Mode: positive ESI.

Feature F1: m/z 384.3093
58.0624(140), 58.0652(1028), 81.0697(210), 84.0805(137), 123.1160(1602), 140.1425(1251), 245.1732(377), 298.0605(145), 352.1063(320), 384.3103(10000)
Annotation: The ion is C22H42NO4+. Class: Fatty Acyls. Elutes at 453 s.
Fragment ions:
- m/z 58.0652 C3H8N+
- m/z 81.0697 C6H9+
- m/z 84.0805 C5H10N+
- m/z 123.1160 C9H15+
- m/z 140.1425 C9H18N+
- m/z 245.1732 C13H25O4+
- m/z 384.3103 C22H42NO4+ (precursor)

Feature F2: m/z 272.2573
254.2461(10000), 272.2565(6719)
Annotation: Ion C16H34NO2+, likely [M+H]+ of C16H33NO2; structure open. Elutes at 455 s.
Fragment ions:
- m/z 254.2461 C16H32NO+ loss of H2O
- m/z 272.2565 C16H34NO2+ (precursor)

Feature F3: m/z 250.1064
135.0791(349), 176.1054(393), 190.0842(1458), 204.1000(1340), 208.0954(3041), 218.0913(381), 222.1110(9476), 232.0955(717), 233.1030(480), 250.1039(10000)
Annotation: The ion is C13H16NO4+. Elutes at 463 s.
Fragment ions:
- m/z 176.1054 C11H14NO+ loss of C2H2O3
- m/z 190.0842 C11H12NO2+ loss of C2H4O2
- m/z 204.1000 C12H14NO2+ loss of CH2O2
- m/z 208.0954 C11H14NO3+ loss of C2H2O
- m/z 222.1110 C12H16NO3+ loss of CO
- m/z 232.0955 C13H14NO3+ loss of H2O
- m/z 250.1039 C13H16NO4+ (precursor)

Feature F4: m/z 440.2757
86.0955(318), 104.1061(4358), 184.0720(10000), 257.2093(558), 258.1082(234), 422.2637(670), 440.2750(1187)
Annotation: lysophosphatidylcholine; LPC 12:0; C20H42NO7P; [M+H]+. Elutes at 464 s.
Fragment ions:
- m/z 104.1061 C5H14NO+
- m/z 184.0720 C5H15NO4P+
- m/z 257.2093 C15H29O3+
- m/z 422.2637 C20H41NO6P+ loss of H2O
- m/z 440.2750 C20H43NO7P+ (precursor)

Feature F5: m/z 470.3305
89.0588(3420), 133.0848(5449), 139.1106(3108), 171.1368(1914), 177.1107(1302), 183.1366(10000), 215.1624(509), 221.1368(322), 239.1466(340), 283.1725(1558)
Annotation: The ion is C22H48NO9+. Another ion of the same compound would help confirm this. Elutes at 487 s.
Fragment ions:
- m/z 89.0588 C4H9O2+
- m/z 133.0848 C6H13O3+
- m/z 139.1106 C9H15O+
- m/z 171.1368 C10H19O2+
- m/z 177.1107 C8H17O4+
- m/z 183.1366 C11H19O2+
- m/z 215.1624 C12H23O3+
- m/z 283.1725 C12H27O7+

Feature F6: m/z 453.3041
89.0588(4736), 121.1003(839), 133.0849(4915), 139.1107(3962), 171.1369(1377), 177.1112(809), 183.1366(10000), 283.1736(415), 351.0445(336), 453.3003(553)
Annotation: Ion C22H45O9+, likely [M+H]+ of C22H44O9; structure open. Elutes at 487 s.
Fragment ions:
- m/z 89.0588 C4H9O2+
- m/z 121.1003 C9H13+
- m/z 133.0849 C6H13O3+
- m/z 139.1107 C9H15O+
- m/z 171.1369 C10H19O2+
- m/z 177.1112 C8H17O4+
- m/z 183.1366 C11H19O2+
- m/z 283.1736 C12H27O7+
- m/z 453.3003 C22H45O9+ (precursor)

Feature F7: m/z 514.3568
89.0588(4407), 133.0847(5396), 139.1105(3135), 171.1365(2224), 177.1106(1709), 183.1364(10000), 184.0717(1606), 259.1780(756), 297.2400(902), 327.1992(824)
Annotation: Ion C24H52NO10+, likely [M+NH4]+ of C24H48O10; structure open. Class: Fatty Acyls. Elutes at 490 s.
Fragment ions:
- m/z 89.0588 C4H9O2+
- m/z 133.0847 C6H13O3+
- m/z 139.1105 C9H15O+
- m/z 171.1365 C10H19O2+
- m/z 177.1106 C8H17O4+
- m/z 183.1364 C11H19O2+
- m/z 184.0717 C9H12O4+•
- m/z 327.1992 C14H31O8+

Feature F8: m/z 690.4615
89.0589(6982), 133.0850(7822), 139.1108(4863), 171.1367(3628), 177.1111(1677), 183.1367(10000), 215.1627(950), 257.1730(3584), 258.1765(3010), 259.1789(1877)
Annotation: Ion C32H68NO14+, likely [M+NH4]+ of C32H64O14; structure open. Class: Fatty Acyls. Elutes at 496 s.
Fragment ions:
- m/z 89.0589 C4H9O2+
- m/z 133.0850 C6H13O3+
- m/z 139.1108 C9H15O+
- m/z 171.1367 C10H19O2+
- m/z 177.1111 C8H17O4+
- m/z 183.1367 C11H19O2+
- m/z 215.1627 C12H23O3+
- m/z 257.1730 C14H25O4+

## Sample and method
Source given for the study: environmental samples
Instrument: LTQ Orbitrap Elite
Material: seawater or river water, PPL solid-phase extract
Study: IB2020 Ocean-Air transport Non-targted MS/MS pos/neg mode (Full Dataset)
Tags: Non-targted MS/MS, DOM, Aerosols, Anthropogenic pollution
